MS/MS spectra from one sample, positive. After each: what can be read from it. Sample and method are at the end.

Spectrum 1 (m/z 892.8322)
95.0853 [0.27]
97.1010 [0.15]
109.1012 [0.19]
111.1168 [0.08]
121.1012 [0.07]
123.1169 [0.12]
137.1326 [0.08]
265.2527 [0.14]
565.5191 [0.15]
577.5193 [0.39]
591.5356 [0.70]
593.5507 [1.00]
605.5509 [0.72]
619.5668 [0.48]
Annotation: Level 3: TG 53:1 | C56H106O6 | [M+NH4]+. RT 1738 s.
Assigned peaks: 95.0853 C7H11+; 97.1010 C7H13+; 109.1012 C8H13+; 111.1168 C8H15+; 121.1012 C9H13+; 123.1169 C9H15+; 137.1326 C10H17+; 265.2527 C18H33O+; 565.5191 C36H69O4+; 577.5193 C37H69O4+; 591.5356 C38H71O4+; 593.5507 C38H73O4+; 605.5509 C39H73O4+; 619.5668 C40H75O4+

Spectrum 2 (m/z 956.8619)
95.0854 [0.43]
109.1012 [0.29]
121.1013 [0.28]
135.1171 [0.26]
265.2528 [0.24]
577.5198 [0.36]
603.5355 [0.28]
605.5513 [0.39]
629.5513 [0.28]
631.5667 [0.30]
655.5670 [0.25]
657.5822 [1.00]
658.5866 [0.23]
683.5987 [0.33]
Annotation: [M+NH4]+ of TG 58:4, C61H110O6 (rule-based lipid annotation). RT 1735 s.
Assigned peaks: 95.0854 C7H11+; 109.1012 C8H13+; 121.1013 C9H13+; 135.1171 C10H15+; 265.2528 C18H33O+; 577.5198 C37H69O4+; 603.5355 C39H71O4+; 605.5513 C39H73O4+; 629.5513 C41H73O4+; 631.5667 C41H75O4+; 655.5670 C43H75O4+; 657.5822 C43H77O4+; 683.5987 C45H79O4+

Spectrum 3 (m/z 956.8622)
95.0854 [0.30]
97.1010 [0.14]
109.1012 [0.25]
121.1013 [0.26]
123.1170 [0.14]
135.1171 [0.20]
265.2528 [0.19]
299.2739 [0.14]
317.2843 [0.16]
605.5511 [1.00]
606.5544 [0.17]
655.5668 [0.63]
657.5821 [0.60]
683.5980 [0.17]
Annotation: Lipid: TG 58:4 (C61H110O6, [M+NH4]+). RT 1742 s.
Assigned peaks: 95.0854 C7H11+; 97.1010 C7H13+; 109.1012 C8H13+; 121.1013 C9H13+; 123.1170 C9H15+; 135.1171 C10H15+; 265.2528 C18H33O+; 299.2739 C22H35+; 317.2843 C22H37O+; 605.5511 C39H73O4+; 655.5668 C43H75O4+; 657.5821 C43H77O4+; 683.5980 C45H79O4+

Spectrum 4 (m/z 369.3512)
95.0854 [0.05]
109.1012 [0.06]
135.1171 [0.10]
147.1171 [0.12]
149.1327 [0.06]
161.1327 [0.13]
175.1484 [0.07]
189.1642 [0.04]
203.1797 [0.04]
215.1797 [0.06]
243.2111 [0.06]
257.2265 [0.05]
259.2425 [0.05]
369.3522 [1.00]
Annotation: The ion is C27H45+. Likely class: Steroids and steroid derivatives. (p = 1.00). RT 1719 s.
Assigned peaks: 95.0854 C7H11+; 109.1012 C8H13+; 135.1171 C10H15+; 147.1171 C11H15+; 149.1327 C11H17+; 161.1327 C12H17+; 175.1484 C13H19+; 189.1642 C14H21+; 203.1797 C15H23+; 215.1797 C16H23+; 243.2111 C18H27+; 257.2265 C19H29+; 259.2425 C19H31+; 369.3522 C27H45+ precursor

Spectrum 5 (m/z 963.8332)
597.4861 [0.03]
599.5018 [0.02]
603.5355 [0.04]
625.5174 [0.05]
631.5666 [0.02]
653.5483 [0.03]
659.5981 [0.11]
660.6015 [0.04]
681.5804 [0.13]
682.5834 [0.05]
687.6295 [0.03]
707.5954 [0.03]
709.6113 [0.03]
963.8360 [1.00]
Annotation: Ion formula probably C61H112NaO6+. RT 1761 s.
Assigned peaks: 603.5355 C39H71O4+; 659.5981 C43H79O4+; 707.5954 C45H80NaO4+; 963.8360 C61H112NaO6+ precursor

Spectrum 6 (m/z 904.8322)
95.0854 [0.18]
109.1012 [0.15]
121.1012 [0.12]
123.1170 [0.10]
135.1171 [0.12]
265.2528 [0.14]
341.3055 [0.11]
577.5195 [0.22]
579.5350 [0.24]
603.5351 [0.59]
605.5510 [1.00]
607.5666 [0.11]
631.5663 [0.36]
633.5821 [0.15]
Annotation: Level 3: TG 54:2 | C57H106O6 | [M+NH4]+. RT 1739 s.
Assigned peaks: 95.0854 C7H11+; 109.1012 C8H13+; 121.1012 C9H13+; 123.1170 C9H15+; 135.1171 C10H15+; 265.2528 C18H33O+; 341.3055 C21H41O3+; 577.5195 C37H69O4+; 579.5350 C37H71O4+; 603.5351 C39H71O4+; 605.5510 C39H73O4+; 607.5666 C39H75O4+; 631.5663 C41H75O4+; 633.5821 C41H77O4+

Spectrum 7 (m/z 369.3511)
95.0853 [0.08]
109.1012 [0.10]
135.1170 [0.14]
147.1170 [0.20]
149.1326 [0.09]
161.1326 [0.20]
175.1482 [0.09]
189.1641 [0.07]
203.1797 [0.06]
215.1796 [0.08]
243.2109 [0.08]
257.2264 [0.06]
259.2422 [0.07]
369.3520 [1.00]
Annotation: The ion is C27H45+. Likely class: Steroids and steroid derivatives. (p = 1.00). RT 1740 s.
Assigned peaks: 95.0853 C7H11+; 109.1012 C8H13+; 135.1170 C10H15+; 147.1170 C11H15+; 149.1326 C11H17+; 161.1326 C12H17+; 175.1482 C13H19+; 189.1641 C14H21+; 203.1797 C15H23+; 215.1796 C16H23+; 243.2109 C18H27+; 257.2264 C19H29+; 259.2422 C19H31+; 369.3520 C27H45+ precursor

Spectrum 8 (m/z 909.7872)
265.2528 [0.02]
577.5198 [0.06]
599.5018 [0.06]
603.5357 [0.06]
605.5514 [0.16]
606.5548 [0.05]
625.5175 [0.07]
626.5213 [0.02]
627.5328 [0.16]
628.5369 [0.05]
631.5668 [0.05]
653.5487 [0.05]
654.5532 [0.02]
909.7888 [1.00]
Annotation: Ion C57H106NaO6+, likely [M+Na]+ of C57H106O6; structure open. Likely class: Glycerolipids. (p = 0.96). RT 1722 s.
Assigned peaks: 265.2528 C18H33O+; 577.5198 C37H69O4+; 603.5357 C39H71O4+; 605.5514 C39H73O4+; 625.5175 C39H70NaO4+; 631.5668 C41H75O4+; 653.5487 C41H74NaO4+; 909.7888 C57H106NaO6+ precursor

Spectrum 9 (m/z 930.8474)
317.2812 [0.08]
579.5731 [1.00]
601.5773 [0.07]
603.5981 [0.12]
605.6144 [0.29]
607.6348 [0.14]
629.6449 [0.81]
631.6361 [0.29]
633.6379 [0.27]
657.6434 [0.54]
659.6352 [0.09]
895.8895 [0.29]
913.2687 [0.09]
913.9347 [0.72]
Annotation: The ion is C59H112NO6+. Likely class: Glycerolipids. (p = 0.94). RT 1744 s.
Assigned peaks: 579.5731 C38H75O3+; 601.5773 C37H77O5+; 657.6434 C44H83NO2+•; 659.6352 C44H83O3+

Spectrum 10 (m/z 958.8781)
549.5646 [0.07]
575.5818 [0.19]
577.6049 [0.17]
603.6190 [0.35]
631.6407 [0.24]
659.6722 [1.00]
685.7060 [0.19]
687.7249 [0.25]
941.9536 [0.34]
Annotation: The ion is C61H116NO6+. Likely class: Glycerolipids. (p = 0.92). RT 1760 s.
Assigned peaks: 631.6407 C43H83O2+; 659.6722 C45H87O2+

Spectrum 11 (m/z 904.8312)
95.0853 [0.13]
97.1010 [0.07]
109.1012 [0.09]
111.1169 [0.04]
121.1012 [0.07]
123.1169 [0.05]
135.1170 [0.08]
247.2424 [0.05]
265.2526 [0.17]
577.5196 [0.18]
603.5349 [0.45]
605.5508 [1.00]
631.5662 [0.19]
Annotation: triacylglycerol; TG 54:2; C57H106O6; [M+NH4]+. RT 1729 s.
Assigned peaks: 95.0853 C7H11+; 97.1010 C7H13+; 109.1012 C8H13+; 111.1169 C8H15+; 121.1012 C9H13+; 123.1169 C9H15+; 135.1170 C10H15+; 247.2424 C18H31+; 265.2526 C18H33O+; 577.5196 C37H69O4+; 603.5349 C39H71O4+; 605.5508 C39H73O4+; 631.5662 C41H75O4+

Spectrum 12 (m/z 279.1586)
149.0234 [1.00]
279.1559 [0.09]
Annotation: Ion C16H23O4+, likely [M+H]+ of C16H22O4; structure open. Likely class: Benzene and substituted derivatives. (p = 0.97). RT 1765 s.
Candidates for C16H22O4 [M+H]+, with the chance of each: 0.30 Dibutyl phthalate, CCCCOC(=O)c1ccccc1C(=O)OCCCC; 0.07 Diisobutyl phthalate, CC(C)COC(=O)c1ccccc1C(=O)OCC(C)C; 0.05 Octyl hydrogen phthalate, CCCCCCCCOC(=O)c1ccccc1C(=O)O; 0.58 other
Assigned peaks: 149.0234 C8H5O3+; 279.1559 C16H23O4+ precursor

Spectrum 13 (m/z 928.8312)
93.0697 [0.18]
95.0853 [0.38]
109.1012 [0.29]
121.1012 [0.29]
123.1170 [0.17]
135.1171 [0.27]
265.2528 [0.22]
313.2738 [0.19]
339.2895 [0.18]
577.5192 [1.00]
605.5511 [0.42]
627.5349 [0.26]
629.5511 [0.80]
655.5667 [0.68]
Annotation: Level 3: TG 56:4 | C59H106O6 | [M+NH4]+. RT 1709 s.
Assigned peaks: 93.0697 C7H9+; 95.0853 C7H11+; 109.1012 C8H13+; 121.1012 C9H13+; 123.1170 C9H15+; 135.1171 C10H15+; 265.2528 C18H33O+; 313.2738 C19H37O3+; 339.2895 C21H39O3+; 577.5192 C37H69O4+; 605.5511 C39H73O4+; 627.5349 C41H71O4+; 629.5511 C41H73O4+; 655.5667 C43H75O4+

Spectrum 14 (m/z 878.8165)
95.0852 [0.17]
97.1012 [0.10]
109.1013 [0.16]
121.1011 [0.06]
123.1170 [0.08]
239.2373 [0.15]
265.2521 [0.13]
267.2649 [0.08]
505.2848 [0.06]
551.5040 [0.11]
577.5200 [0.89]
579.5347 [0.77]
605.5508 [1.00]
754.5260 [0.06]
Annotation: Lipid: TG 52:1 (C55H104O6, [M+NH4]+). RT 1725 s.
Assigned peaks: 95.0852 C7H11+; 97.1012 C7H13+; 109.1013 C8H13+; 121.1011 C9H13+; 123.1170 C9H15+; 239.2373 C16H31O+; 265.2521 C18H33O+; 551.5040 C35H67O4+; 577.5200 C37H69O4+; 579.5347 C37H71O4+; 605.5508 C39H73O4+

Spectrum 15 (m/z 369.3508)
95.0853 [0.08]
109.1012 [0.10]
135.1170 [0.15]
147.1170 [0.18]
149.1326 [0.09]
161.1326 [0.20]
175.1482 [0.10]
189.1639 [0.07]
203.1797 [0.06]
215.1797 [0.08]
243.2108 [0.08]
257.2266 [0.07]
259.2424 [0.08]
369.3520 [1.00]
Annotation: The ion is C27H45+. Likely class: Steroids and steroid derivatives. (p = 1.00). RT 1710 s.
Assigned peaks: 95.0853 C7H11+; 109.1012 C8H13+; 135.1170 C10H15+; 147.1170 C11H15+; 149.1326 C11H17+; 161.1326 C12H17+; 175.1482 C13H19+; 189.1639 C14H21+; 203.1797 C15H23+; 215.1797 C16H23+; 243.2108 C18H27+; 257.2266 C19H29+; 259.2424 C19H31+; 369.3520 C27H45+ precursor

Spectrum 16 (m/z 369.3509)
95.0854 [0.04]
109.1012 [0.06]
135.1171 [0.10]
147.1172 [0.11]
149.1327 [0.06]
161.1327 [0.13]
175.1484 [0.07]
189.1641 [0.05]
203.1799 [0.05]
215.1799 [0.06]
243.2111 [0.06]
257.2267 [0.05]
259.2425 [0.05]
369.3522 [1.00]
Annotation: The ion is C27H45+. Likely class: Steroids and steroid derivatives. (p = 1.00). RT 1754 s.
Assigned peaks: 95.0854 C7H11+; 109.1012 C8H13+; 135.1171 C10H15+; 147.1172 C11H15+; 149.1327 C11H17+; 161.1327 C12H17+; 175.1484 C13H19+; 189.1641 C14H21+; 203.1799 C15H23+; 215.1799 C16H23+; 243.2111 C18H27+; 257.2267 C19H29+; 259.2425 C19H31+; 369.3522 C27H45+ precursor

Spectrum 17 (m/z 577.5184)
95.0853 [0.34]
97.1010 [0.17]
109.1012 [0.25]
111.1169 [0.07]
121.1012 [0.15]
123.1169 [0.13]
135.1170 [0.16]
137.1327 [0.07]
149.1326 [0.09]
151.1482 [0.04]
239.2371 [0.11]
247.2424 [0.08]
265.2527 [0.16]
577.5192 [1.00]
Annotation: The ion is C37H69O4+. Likely class: Glycerolipids. (p = 1.00). RT 1730 s.
Assigned peaks: 95.0853 C7H11+; 97.1010 C7H13+; 109.1012 C8H13+; 111.1169 C8H15+; 121.1012 C9H13+; 123.1169 C9H15+; 135.1170 C10H15+; 137.1327 C10H17+; 149.1326 C11H17+; 151.1482 C11H19+; 239.2371 C16H31O+; 247.2424 C18H31+; 265.2527 C18H33O+; 577.5192 C37H69O4+ precursor

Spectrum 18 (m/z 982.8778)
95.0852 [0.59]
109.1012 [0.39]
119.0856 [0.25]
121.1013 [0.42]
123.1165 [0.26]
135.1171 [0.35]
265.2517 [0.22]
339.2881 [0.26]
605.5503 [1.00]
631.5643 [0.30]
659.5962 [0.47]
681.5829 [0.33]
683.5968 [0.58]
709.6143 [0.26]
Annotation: triacylglycerol; TG 60:5; C63H112O6; [M+NH4]+. Only the total of carbons and double bonds is known. RT 1746 s.
Assigned peaks: 95.0852 C7H11+; 109.1012 C8H13+; 119.0856 C9H11+; 121.1013 C9H13+; 123.1165 C9H15+; 135.1171 C10H15+; 265.2517 C18H33O+; 339.2881 C21H39O3+; 605.5503 C39H73O4+; 631.5643 C41H75O4+; 659.5962 C43H79O4+; 681.5829 C45H77O4+; 683.5968 C45H79O4+; 709.6143 C47H81O4+

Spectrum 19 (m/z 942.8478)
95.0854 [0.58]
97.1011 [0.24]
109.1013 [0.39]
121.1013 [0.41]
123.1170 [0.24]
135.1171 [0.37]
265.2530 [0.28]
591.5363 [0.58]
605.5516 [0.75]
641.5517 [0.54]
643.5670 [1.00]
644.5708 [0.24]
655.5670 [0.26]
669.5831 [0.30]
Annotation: Lipid: TG 57:4 (C60H108O6, [M+NH4]+). RT 1720 s.
Assigned peaks: 95.0854 C7H11+; 97.1011 C7H13+; 109.1013 C8H13+; 121.1013 C9H13+; 123.1170 C9H15+; 135.1171 C10H15+; 265.2530 C18H33O+; 591.5363 C38H71O4+; 605.5516 C39H73O4+; 641.5517 C42H73O4+; 643.5670 C42H75O4+; 655.5670 C43H75O4+; 669.5831 C44H77O4+

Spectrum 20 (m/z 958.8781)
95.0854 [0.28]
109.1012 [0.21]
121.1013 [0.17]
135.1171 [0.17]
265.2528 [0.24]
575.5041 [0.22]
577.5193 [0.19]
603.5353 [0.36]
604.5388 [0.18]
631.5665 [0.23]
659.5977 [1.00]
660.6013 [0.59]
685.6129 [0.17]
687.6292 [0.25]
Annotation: [M+NH4]+ of TG 58:3, C61H112O6 (rule-based lipid annotation). RT 1760 s.
Assigned peaks: 95.0854 C7H11+; 109.1012 C8H13+; 121.1013 C9H13+; 135.1171 C10H15+; 265.2528 C18H33O+; 575.5041 C37H67O4+; 577.5193 C37H69O4+; 603.5353 C39H71O4+; 631.5665 C41H75O4+; 659.5977 C43H79O4+; 685.6129 C45H81O4+; 687.6292 C45H83O4+

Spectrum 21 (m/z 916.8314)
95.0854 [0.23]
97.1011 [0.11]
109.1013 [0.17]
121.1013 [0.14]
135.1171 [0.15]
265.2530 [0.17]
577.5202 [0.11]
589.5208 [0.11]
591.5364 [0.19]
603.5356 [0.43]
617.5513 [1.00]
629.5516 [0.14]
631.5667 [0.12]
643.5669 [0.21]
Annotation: Level 3: TG 55:3 | C58H106O6 | [M+NH4]+. RT 1714 s.
Assigned peaks: 95.0854 C7H11+; 97.1011 C7H13+; 109.1013 C8H13+; 121.1013 C9H13+; 135.1171 C10H15+; 265.2530 C18H33O+; 577.5202 C37H69O4+; 589.5208 C38H69O4+; 591.5364 C38H71O4+; 603.5356 C39H71O4+; 617.5513 C40H73O4+; 629.5516 C41H73O4+; 631.5667 C41H75O4+; 643.5669 C42H75O4+

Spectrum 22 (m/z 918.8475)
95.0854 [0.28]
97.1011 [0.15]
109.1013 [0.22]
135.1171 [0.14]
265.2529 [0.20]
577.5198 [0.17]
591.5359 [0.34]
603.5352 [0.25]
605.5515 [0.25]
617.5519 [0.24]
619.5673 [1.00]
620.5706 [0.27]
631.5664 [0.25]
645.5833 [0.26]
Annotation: [M+NH4]+ of TG 55:2, C58H108O6 (rule-based lipid annotation). Only the total of carbons and double bonds is known. RT 1740 s.
Assigned peaks: 95.0854 C7H11+; 97.1011 C7H13+; 109.1013 C8H13+; 135.1171 C10H15+; 265.2529 C18H33O+; 577.5198 C37H69O4+; 591.5359 C38H71O4+; 603.5352 C39H71O4+; 605.5515 C39H73O4+; 617.5519 C40H73O4+; 619.5673 C40H75O4+; 631.5664 C41H75O4+; 645.5833 C42H77O4+

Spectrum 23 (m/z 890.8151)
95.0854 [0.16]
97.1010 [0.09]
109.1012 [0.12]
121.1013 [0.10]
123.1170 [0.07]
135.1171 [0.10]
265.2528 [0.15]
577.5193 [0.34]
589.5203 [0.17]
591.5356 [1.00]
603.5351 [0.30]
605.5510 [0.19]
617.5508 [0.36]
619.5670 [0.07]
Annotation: Lipid: TG 53:2 (C56H104O6, [M+NH4]+). RT 1712 s.
Assigned peaks: 95.0854 C7H11+; 97.1010 C7H13+; 109.1012 C8H13+; 121.1013 C9H13+; 123.1170 C9H15+; 135.1171 C10H15+; 265.2528 C18H33O+; 577.5193 C37H69O4+; 589.5203 C38H69O4+; 591.5356 C38H71O4+; 603.5351 C39H71O4+; 605.5510 C39H73O4+; 617.5508 C40H73O4+; 619.5670 C40H75O4+

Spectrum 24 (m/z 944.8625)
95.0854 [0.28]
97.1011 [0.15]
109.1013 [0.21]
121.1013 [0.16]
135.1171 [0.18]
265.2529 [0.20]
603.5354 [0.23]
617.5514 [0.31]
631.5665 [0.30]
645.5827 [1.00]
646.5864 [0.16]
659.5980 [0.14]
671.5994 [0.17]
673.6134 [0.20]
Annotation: [M+NH4]+ of TG 57:3, C60H110O6 (rule-based lipid annotation). RT 1744 s.
Assigned peaks: 95.0854 C7H11+; 97.1011 C7H13+; 109.1013 C8H13+; 121.1013 C9H13+; 135.1171 C10H15+; 265.2529 C18H33O+; 603.5354 C39H71O4+; 617.5514 C40H73O4+; 631.5665 C41H75O4+; 645.5827 C42H77O4+; 659.5980 C43H79O4+; 671.5994 C44H79O4+; 673.6134 C44H81O4+

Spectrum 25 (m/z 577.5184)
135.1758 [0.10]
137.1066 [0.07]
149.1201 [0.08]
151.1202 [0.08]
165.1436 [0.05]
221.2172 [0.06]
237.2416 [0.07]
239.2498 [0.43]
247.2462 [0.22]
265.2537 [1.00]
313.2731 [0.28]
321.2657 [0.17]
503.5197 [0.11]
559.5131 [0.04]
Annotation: The ion is C37H69O4+. (p = 0.98). RT 1730 s.
Assigned peaks: 265.2537 C18H33O+; 313.2731 C19H37O3+; 503.5197 C35H67O+

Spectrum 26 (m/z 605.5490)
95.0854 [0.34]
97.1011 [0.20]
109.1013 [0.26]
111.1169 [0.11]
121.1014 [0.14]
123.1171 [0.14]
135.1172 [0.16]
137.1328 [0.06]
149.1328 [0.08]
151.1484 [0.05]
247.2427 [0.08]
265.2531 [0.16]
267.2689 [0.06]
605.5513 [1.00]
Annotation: The ion is C39H73O4+. Likely class: Glycerolipids. (p = 0.96). RT 1727 s.
Assigned peaks: 95.0854 C7H11+; 97.1011 C7H13+; 109.1013 C8H13+; 111.1169 C8H15+; 121.1014 C9H13+; 123.1171 C9H15+; 135.1172 C10H15+; 137.1328 C10H17+; 149.1328 C11H17+; 151.1484 C11H19+; 247.2427 C18H31+; 265.2531 C18H33O+; 267.2689 C18H35O+; 605.5513 C39H73O4+ precursor

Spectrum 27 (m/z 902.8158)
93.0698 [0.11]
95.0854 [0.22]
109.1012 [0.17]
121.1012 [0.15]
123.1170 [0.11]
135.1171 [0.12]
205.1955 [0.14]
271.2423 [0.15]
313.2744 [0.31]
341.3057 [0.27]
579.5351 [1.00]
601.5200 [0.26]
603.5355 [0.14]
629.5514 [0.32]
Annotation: triacylglycerol; TG 54:3; C57H104O6; [M+NH4]+. RT 1715 s.
Assigned peaks: 93.0698 C7H9+; 95.0854 C7H11+; 109.1012 C8H13+; 121.1012 C9H13+; 123.1170 C9H15+; 135.1171 C10H15+; 205.1955 C15H25+; 271.2423 C20H31+; 313.2744 C19H37O3+; 341.3057 C21H41O3+; 579.5351 C37H71O4+; 601.5200 C39H69O4+; 603.5355 C39H71O4+; 629.5514 C41H73O4+

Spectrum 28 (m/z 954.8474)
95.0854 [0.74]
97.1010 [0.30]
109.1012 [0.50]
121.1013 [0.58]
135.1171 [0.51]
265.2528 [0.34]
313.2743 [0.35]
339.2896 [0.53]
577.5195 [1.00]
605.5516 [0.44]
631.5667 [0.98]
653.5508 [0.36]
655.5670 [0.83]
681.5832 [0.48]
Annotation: The ion is C61H112NO6+. Likely class: Glycerolipids. (p = 1.00). RT 1717 s.
Assigned peaks: 95.0854 C7H11+; 97.1010 C7H13+; 109.1012 C8H13+; 121.1013 C9H13+; 135.1171 C10H15+; 265.2528 C18H33O+; 313.2743 C19H37O3+; 339.2896 C21H39O3+; 577.5195 C37H69O4+; 605.5516 C39H73O4+; 631.5667 C41H75O4+; 653.5508 C43H73O4+; 655.5670 C43H75O4+; 681.5832 C45H77O4+

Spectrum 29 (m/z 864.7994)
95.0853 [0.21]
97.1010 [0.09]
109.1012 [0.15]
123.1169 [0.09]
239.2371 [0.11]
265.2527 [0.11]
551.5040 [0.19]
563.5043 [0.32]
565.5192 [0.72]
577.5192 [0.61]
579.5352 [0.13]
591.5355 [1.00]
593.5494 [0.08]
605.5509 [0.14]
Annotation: Lipid: TG 51:1 (C54H102O6, [M+NH4]+). RT 1712 s.
Assigned peaks: 95.0853 C7H11+; 97.1010 C7H13+; 109.1012 C8H13+; 123.1169 C9H15+; 239.2371 C16H31O+; 265.2527 C18H33O+; 551.5040 C35H67O4+; 563.5043 C36H67O4+; 565.5192 C36H69O4+; 577.5192 C37H69O4+; 579.5352 C37H71O4+; 591.5355 C38H71O4+; 593.5494 C38H73O4+; 605.5509 C39H73O4+

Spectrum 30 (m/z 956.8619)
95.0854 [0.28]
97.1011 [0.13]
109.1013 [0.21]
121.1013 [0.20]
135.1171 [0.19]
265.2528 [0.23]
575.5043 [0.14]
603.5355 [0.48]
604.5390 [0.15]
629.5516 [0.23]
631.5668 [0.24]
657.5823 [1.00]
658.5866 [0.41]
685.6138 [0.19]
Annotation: [M+NH4]+ of TG 58:4, C61H110O6 (rule-based lipid annotation). RT 1725 s.
Assigned peaks: 95.0854 C7H11+; 97.1011 C7H13+; 109.1013 C8H13+; 121.1013 C9H13+; 135.1171 C10H15+; 265.2528 C18H33O+; 575.5043 C37H67O4+; 603.5355 C39H71O4+; 629.5516 C41H73O4+; 631.5668 C41H75O4+; 657.5823 C43H77O4+; 685.6138 C45H81O4+

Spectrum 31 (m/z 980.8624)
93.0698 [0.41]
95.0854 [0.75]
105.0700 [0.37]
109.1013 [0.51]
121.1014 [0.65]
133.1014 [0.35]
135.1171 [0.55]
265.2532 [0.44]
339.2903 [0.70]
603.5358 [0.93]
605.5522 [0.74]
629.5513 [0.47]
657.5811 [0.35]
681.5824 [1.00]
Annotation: Level 3: TG 60:6 | C63H110O6 | [M+NH4]+. RT 1717 s.
Assigned peaks: 93.0698 C7H9+; 95.0854 C7H11+; 105.0700 C8H9+; 109.1013 C8H13+; 121.1014 C9H13+; 133.1014 C10H13+; 135.1171 C10H15+; 265.2532 C18H33O+; 339.2903 C21H39O3+; 603.5358 C39H71O4+; 605.5522 C39H73O4+; 629.5513 C41H73O4+; 657.5811 C43H77O4+; 681.5824 C45H77O4+

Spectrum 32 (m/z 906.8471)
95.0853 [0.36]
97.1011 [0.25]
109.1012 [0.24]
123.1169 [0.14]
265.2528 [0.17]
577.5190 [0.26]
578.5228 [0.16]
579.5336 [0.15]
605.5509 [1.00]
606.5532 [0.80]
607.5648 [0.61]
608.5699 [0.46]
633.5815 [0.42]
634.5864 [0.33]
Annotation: [M+NH4]+ of TG 54:1, C57H108O6 (rule-based lipid annotation). RT 1766 s.
Assigned peaks: 95.0853 C7H11+; 97.1011 C7H13+; 109.1012 C8H13+; 123.1169 C9H15+; 265.2528 C18H33O+; 577.5190 C37H69O4+; 579.5336 C37H71O4+; 605.5509 C39H73O4+; 607.5648 C39H75O4+; 633.5815 C41H77O4+

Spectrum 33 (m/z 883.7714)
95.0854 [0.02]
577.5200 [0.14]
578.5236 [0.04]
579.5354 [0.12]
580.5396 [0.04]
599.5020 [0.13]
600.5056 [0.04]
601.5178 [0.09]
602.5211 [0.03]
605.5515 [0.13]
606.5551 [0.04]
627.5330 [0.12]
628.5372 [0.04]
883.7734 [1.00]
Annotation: Ion C55H104NaO6+, likely [M+Na]+ of C55H104O6; structure open. Likely class: Glycerolipids. (p = 0.99). RT 1728 s.
Assigned peaks: 95.0854 C7H11+; 577.5200 C37H69O4+; 579.5354 C37H71O4+; 599.5020 C37H68NaO4+; 605.5515 C39H73O4+; 627.5330 C39H72NaO4+; 883.7734 C55H104NaO6+ precursor

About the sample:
Source: Homo sapiens
Acquired on: LTQ Orbitrap Velos
Preparation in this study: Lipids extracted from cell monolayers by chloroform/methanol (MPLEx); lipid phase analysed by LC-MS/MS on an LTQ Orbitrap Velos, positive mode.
Run details: treatment: Ebola virus infection; time: 8 h; extract: chloroform/methanol lipid phase (MPLEx); method: lipidomics LC-MS/MS positive mode, LTQ Orbitrap Velos; material: hepatocarcinoma cell line cells
Data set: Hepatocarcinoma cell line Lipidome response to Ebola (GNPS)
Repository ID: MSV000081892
